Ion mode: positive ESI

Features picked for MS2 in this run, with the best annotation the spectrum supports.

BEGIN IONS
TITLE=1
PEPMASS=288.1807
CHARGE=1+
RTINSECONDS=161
70.065 14
84.081 100
86.097 17
93.070 14 C7H9+
95.086 21 C7H11+
99.044 24 C5H7O2+
101.060 26 C5H9O2+
107.086 17 C8H11+
123.081 14 C8H11O+
125.096 17 C8H13O+
127.075 15 C7H11O2+
128.071 84
149.096 23 C10H13O+
156.065 37 C7H10NO3+
174.076 40 C7H12NO4+
207.138 37 C13H19O2+ (loss of CH7NO3)
209.154 38 C13H21O2+ (loss of CH5NO3)
225.149 27 C13H21O3+ (loss of CH5NO2)
227.164 16 C13H23O3+ (loss of CH3NO2)
229.097 37
235.133 19 C14H19O3+ (loss of 2 H2O + NH3)
271.107 43
END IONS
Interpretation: Ion formula C14H26NO5+; adduct and structure open. Estimated probability 0.98.

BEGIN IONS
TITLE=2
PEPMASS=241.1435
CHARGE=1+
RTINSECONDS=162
59.050 35 C3H7O+
71.049 15 C4H7O+
81.070 5 C6H9+
83.049 6 C5H7O+
95.049 4
95.085 4
99.044 100 C5H7O2+
100.047 5
107.086 35 C8H11+
108.089 4
109.065 5 C7H9O+
119.086 6 C9H11+
121.101 6 C9H13+
123.081 5 C8H11O+
125.096 46 C8H13O+
137.096 4 C9H13O+
143.107 9 C8H15O2+ (loss of C5H6O2)
149.096 4
161.096 6 C11H13O+ (loss of C2H8O3)
165.091 10 C10H13O2+ (loss of C3H8O2)
179.107 10 C11H15O2+ (loss of C2H6O2)
207.102 4 C12H15O3+ (loss of CH6O)
END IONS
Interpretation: Ion formula C13H21O4+; adduct and structure open. Estimated probability 0.99.

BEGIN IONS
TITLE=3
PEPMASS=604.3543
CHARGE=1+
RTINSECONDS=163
69.034 17 C4H5O+
70.065 3
73.029 4
81.034 4
83.049 7 C5H7O+
86.097 4
87.044 40 C4H7O2+
89.060 100 C4H9O2+
90.063 4
95.049 5 C6H7O+
99.044 36 C5H7O2+
111.044 21 C6H7O2+
125.060 8 C7H9O2+
129.055 4 C6H9O3+
131.070 5 C6H11O3+
133.086 53 C6H13O3+
137.060 5 C8H9O2+
155.070 17 C8H11O3+
177.112 10 C8H17O4+
287.149 4
END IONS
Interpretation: Ion C26H54NO14+, likely [M+NH4]+ of C26H50O14; structure open. Estimated probability 0.95.

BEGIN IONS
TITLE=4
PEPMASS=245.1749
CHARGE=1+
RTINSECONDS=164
71.049 18 C4H7O+
81.070 14 C6H9+
84.044 19
93.070 15 C7H9+
95.086 22 C7H11+
99.044 18 C5H7O2+
99.080 17 C6H11O+
107.086 13 C8H11+
109.101 24 C8H13+
121.101 39 C9H13+
123.081 39 C8H11O+
124.087 39
125.060 22 C7H9O2+
125.096 17 C8H13O+
130.050 49
133.101 20 C10H13+
148.061 32
151.112 31 C10H15O+ (loss of C3H10O3)
165.127 13 C11H17O+ (loss of C2H8O3)
193.123 50 C12H17O2+ (loss of CH8O2)
209.154 34 C13H21O2+ (loss of 2 H2O)
211.133 100 C12H19O3+ (loss of CH6O)
END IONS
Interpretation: Ion C13H25O4+, likely [M+H]+ of C13H24O4; structure open. Estimated probability 0.92.

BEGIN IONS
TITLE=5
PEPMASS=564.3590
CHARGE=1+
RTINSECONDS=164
87.044 11 C4H7O2+
89.060 100 C4H9O2+
90.063 4
133.086 54 C6H13O3+
134.089 4
177.112 11 C8H17O4+
END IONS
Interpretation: C24H50O13, [M+NH4]+: dodecaethylene glycol or an isomer (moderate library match). C(COCCO)OCCOCCOCCOCCOCCOCCOCCOCCOCCOCCO. Class: Organooxygen compounds.

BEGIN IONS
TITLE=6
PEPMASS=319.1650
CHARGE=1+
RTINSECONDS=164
70.065 20 C4H8N+
86.024 9 C3H4NO2+
99.044 6 C5H7O2+
111.081 8 C7H11O+
120.081 8 C8H10N+
132.029 44 C4H6NO4+
132.081 18 C9H10N+
133.032 6
158.097 7 C11H12N+
160.043 6
176.107 9 C11H14NO+
204.102 7 C12H14NO2+
206.048 17
230.118 10 C14H16NO2+ (loss of C3H7NO2)
242.118 10 C15H16NO2+ (loss of C2H7NO2)
257.128 12 C15H17N2O2+ (loss of C2H6O2)
260.128 8 C15H18NO3+ (loss of C2H5NO)
265.143 12 C15H21O4+ (loss of C2H2N2)
273.160 8 C16H21N2O2+ (loss of CH2O2)
301.155 100 C17H21N2O3+ (loss of H2O)
302.158 21
319.165 14 C17H23N2O4+ (precursor)
END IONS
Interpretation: Ion C17H23N2O4+, likely [M+H]+ of C17H22N2O4; structure open. Estimated probability 0.93.

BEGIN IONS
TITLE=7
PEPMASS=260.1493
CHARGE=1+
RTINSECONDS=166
99.044 17 C5H7O2+
101.060 10 C5H9O2+
107.086 17 C8H11+
119.086 10 C9H11+
123.081 14 C8H11O+
125.096 37 C8H13O+
143.107 88 C8H15O2+
147.081 13 C10H11O+
149.096 10 C10H13O+
151.112 8 C10H15O+
161.096 21 C11H13O+ (loss of CH9NO4)
165.091 14 C10H13O2+ (loss of C2H9NO3)
167.107 15 C10H15O2+ (loss of C2H7NO3)
179.107 50 C11H15O2+ (loss of CH7NO3)
183.102 47 C10H15O3+ (loss of C2H7NO2)
189.091 18 C12H13O2+ (loss of H9NO3)
207.102 100 C12H15O3+ (loss of 2 H2O + NH3)
207.138 15
208.105 16
225.112 50 C12H17O4+ (loss of H2O + NH3)
225.148 10
243.123 61 C12H19O5+ (loss of NH3)
END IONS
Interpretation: Ion C12H22NO5+, likely [M+NH4]+ of C12H18O5; structure open. Estimated probability 0.99.

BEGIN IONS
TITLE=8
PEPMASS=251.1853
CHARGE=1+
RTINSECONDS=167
57.034 6 C3H5O+
59.050 100 C3H7O+
60.053 3
117.091 12 C6H13O2+
210.058 12
234.149 5
END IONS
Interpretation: Ion C12H27O5+, likely [M+H]+ of C12H26O5; structure open. Likely class: Organooxygen compounds. Estimated probability 0.98.
Ranked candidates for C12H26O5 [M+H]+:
  48% Tetrapropylene glycol, CC(O)COC(C)COC(C)COC(C)CO
  5% CC(O)COCC(C)OC(C)COCC(C)O
  4% 1-[2-[2-(2-hydroxypropoxy)propoxy]propoxy]propan-2-ol, CC(O)COCC(C)OCC(C)OCC(C)O
  4% CC(O)COC(C)COCC(C)OCC(C)O
  39% not listed

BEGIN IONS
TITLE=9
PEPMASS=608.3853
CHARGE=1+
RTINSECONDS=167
87.044 12 C4H7O2+
89.060 100 C4H9O2+
90.063 5
131.071 3
133.086 48 C6H13O3+
134.090 3
177.112 9 C8H17O4+
END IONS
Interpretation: C26H54O14, [M+NH4]+: HO-PEG13-OH or an isomer (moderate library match). OCCOCCOCCOCCOCCOCCOCCOCCOCCOCCOCCOCCOCCO

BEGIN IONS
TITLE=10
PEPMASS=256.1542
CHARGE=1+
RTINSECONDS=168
124.076 5
153.091 4
157.101 47 C12H13+ (loss of CH9NO4)
158.105 6
175.112 48 C12H15O+ (loss of CH7NO3)
176.115 7
203.107 100 C13H15O2+ (loss of 2 H2O + NH3)
204.110 15
256.154 17 C13H22NO4+ (precursor)
END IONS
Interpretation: Ion formula C13H22NO4+; adduct and structure open. Estimated probability 1.00.

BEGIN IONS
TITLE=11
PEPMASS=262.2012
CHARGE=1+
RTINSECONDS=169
71.049 11 C4H7O+
85.065 8 C5H9O+
99.044 9 C5H7O2+
99.080 11 C6H11O+
109.101 94 C8H13+
110.105 10
121.101 7 C9H13+
123.081 23 C8H11O+
127.076 10 C7H11O2+
127.112 84 C8H15O+
128.115 7
133.101 10 C10H13+
149.133 10 C11H17+
151.112 36 C10H15O+
167.143 8 C11H19O+ (loss of C2H9NO3)
169.122 13 C10H17O2+ (loss of C3H11NO2)
173.133 9 C13H17+ (loss of H11NO4)
191.143 23 C13H19O+ (loss of H9NO3)
209.154 72 C13H21O2+ (loss of 2 H2O + NH3)
210.157 12
227.164 100 C13H23O3+ (loss of H2O + NH3)
228.168 15
END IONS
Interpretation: Ion C13H28NO4+, likely [M+NH4]+ of C13H24O4; structure open. Estimated probability 0.99.
Ranked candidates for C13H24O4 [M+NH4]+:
  11% CC(=O)CCC(O)C1(C)CCC(C(C)(C)O)O1
  89% not listed

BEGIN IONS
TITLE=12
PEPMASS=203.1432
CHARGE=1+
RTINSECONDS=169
69.070 4 C5H9+
119.086 90 C9H11+ (loss of C5H8O)
120.089 10
131.086 4
144.094 4
157.101 12 C12H13+ (loss of C2H6O)
159.117 100 C12H15+ (loss of C2H4O)
160.120 13
203.143 15 C14H19O+ (precursor)
END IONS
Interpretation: Ion formula C14H19O+; adduct and structure open. Estimated probability 0.99.

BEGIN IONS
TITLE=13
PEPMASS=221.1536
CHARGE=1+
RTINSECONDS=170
69.070 38 C5H9+
73.065 37 C4H9O+
81.070 10 C6H9+
93.070 10 C7H9+
95.086 19 C7H11+
97.065 10 C6H9O+
105.070 8 C8H9+
107.086 11 C8H11+
109.101 5 C8H13+
115.076 61 C6H11O2+
119.086 77 C9H11+
120.089 6
121.101 10 C9H13+
133.101 9 C10H13+ (loss of C4H8O2)
157.101 5 C12H13+ (loss of C2H8O2)
159.117 100 C12H15+ (loss of C2H6O2)
160.120 15
161.133 29 C12H17+ (loss of C2H4O2)
162.136 6
175.149 8 C13H19+ (loss of CH2O2)
203.143 14 C14H19O+ (loss of H2O)
221.154 5 C14H21O2+ (precursor)
END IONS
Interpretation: Ion formula C14H21O2+; adduct and structure open. Estimated probability 1.00.

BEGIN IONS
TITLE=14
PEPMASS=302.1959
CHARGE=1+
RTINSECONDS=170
69.070 18 C5H9+
73.065 14 C4H9O+
74.024 10 C2H4NO2+
96.081 10 C6H10N+
97.065 14 C6H9O+
99.044 11 C5H7O2+
115.076 100 C6H11O2+
119.086 37 C9H11+
127.076 31 C7H11O2+
132.029 19 C4H6NO4+
142.087 66 C7H12NO2+
159.117 60 C12H15+
160.097 14 C7H14NO3+
180.102 21
188.092 83 C8H14NO4+
203.143 100 C14H19O+ (loss of CH9NO4)
204.147 11
221.154 22 C14H21O2+ (loss of CH7NO3)
231.138 18 C15H19O2+ (loss of H9NO3)
249.149 14 C15H21O3+ (loss of 2 H2O + NH3)
256.191 17 C14H26NO3+ (loss of CH2O2)
267.159 12 C15H23O4+ (loss of H2O + NH3)
END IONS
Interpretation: Ion formula C15H28NO5+; adduct and structure open. Estimated probability 0.99.

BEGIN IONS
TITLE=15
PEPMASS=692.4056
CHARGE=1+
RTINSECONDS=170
69.034 11 C4H5O+
73.029 4 C3H5O2+
81.034 3
83.049 7 C5H7O+
87.044 34 C4H7O2+
89.060 100 C4H9O2+
90.063 4
95.049 3
99.044 27 C5H7O2+
111.044 14 C6H7O2+
125.060 6 C7H9O2+
131.071 5 C6H11O3+
133.086 45 C6H13O3+
134.090 3
137.060 4
155.070 13 C8H11O3+
173.081 3
177.112 7 C8H17O4+
END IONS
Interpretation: Ion C30H62NO16+, likely [M+NH4]+ of C30H58O16; structure open. Estimated probability 0.96.

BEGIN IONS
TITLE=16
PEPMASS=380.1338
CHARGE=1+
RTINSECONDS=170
70.065 4
72.081 4
81.070 4
84.081 4
86.096 6
116.071 3
120.081 9
149.060 13 C9H9O2+
176.107 5 C11H14NO+
181.050 5 C9H9O4+
207.066 5 C11H11O4+
209.081 7 C11H13O4+
221.129 5
267.065 6 C16H11O4+
285.076 31 C16H13O5+ (loss of C2H9NO3)
286.079 5
288.123 6 C16H18NO4+ (loss of C2H4O4)
291.196 4
327.086 100 C18H15O6+ (loss of 2 H2O + NH3)
328.090 20
345.097 25 C18H17O7+ (loss of H2O + NH3)
346.101 6
END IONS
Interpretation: Ion C18H22NO8+, likely [M+NH4]+ of C18H18O8; structure open. Estimated probability 0.93.

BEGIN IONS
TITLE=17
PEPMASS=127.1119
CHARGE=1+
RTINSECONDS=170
55.055 3
67.055 25 C5H7+ (loss of C3H8O)
69.070 43 C5H9+ (loss of C3H6O)
71.049 10 C4H7O+ (loss of C4H8)
81.070 9 C6H9+ (loss of C2H6O)
82.065 6
83.049 4 C5H7O+ (loss of C3H8)
84.960 6
100.024 5
105.003 4
109.029 4
109.101 100 C8H13+ (loss of H2O)
110.105 9
127.112 4 C8H15O+ (precursor)
END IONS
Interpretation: Ion formula C8H15O+; adduct and structure open. Estimated probability 1.00.
Ranked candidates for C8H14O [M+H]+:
  17% sulcatone, CC(=O)CCC=C(C)C
  5% 5-Octen-2-one, CCC=CCCC(C)=O
  5% 5-Methyl-5-hepten-2-one, CC=C(C)CCC(C)=O
  73% not listed

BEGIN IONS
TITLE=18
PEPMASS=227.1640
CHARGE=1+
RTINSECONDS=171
71.049 15 C4H7O+
85.065 8 C5H9O+
93.070 9 C7H9+
95.085 6 C7H11+
99.044 12 C5H7O2+
99.080 12 C6H11O+
107.086 9 C8H11+
109.101 100 C8H13+
110.105 9
121.101 9 C9H13+
123.081 31 C8H11O+
125.096 18 C8H13O+
127.112 34 C8H15O+
133.101 14 C10H13+ (loss of C3H10O3)
149.133 14 C11H17+ (loss of C2H6O3)
151.112 39 C10H15O+ (loss of C3H8O2)
167.143 7 C11H19O+ (loss of C2H4O2)
169.122 6 C10H17O2+ (loss of C3H6O)
173.133 11 C13H17+ (loss of 3 H2O)
191.143 14 C13H19O+ (loss of 2 H2O)
209.154 28 C13H21O2+ (loss of H2O)
227.164 5 C13H23O3+ (precursor)
END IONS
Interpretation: Ion formula C13H23O3+; adduct and structure open. Estimated probability 1.00.

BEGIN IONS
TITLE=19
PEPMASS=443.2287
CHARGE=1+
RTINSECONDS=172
60.056 17
72.081 65 C4H10N+
97.076 16 C5H9N2+
107.049 9 C7H7O+
114.103 100 C5H12N3+
115.106 5
131.129 55 C5H15N4+
225.091 15 C15H13O2+
260.128 5 C15H18NO3+
267.102 11 C17H15O3+
285.112 5 C17H17O4+
295.096 3
303.134 4 C16H19N2O4+
319.176 5 C16H23N4O3+
384.180 4 C22H26NO5+ (loss of CH5N3)
425.218 6 C23H29N4O4+ (loss of H2O)
426.199 3
443.229 96 C23H31N4O5+ (precursor)
END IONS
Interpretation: Ion C23H31N4O5+, likely [M+H]+ of C23H30N4O5; structure open. Estimated probability 0.99.

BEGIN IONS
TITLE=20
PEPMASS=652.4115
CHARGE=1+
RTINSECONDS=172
70.066 4
86.097 5
87.044 13 C4H7O2+
89.060 100 C4H9O2+
90.063 4
131.071 4 C6H11O3+
133.086 50 C6H13O3+
177.112 11 C8H17O4+
180.102 3
END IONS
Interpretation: Tentative: HO-PEG14-OH (C28H58O15, [M+NH4]+), OCCOCCOCCOCCOCCOCCOCCOCCOCCOCCOCCOCCOCCOCCO, or a close isomer.
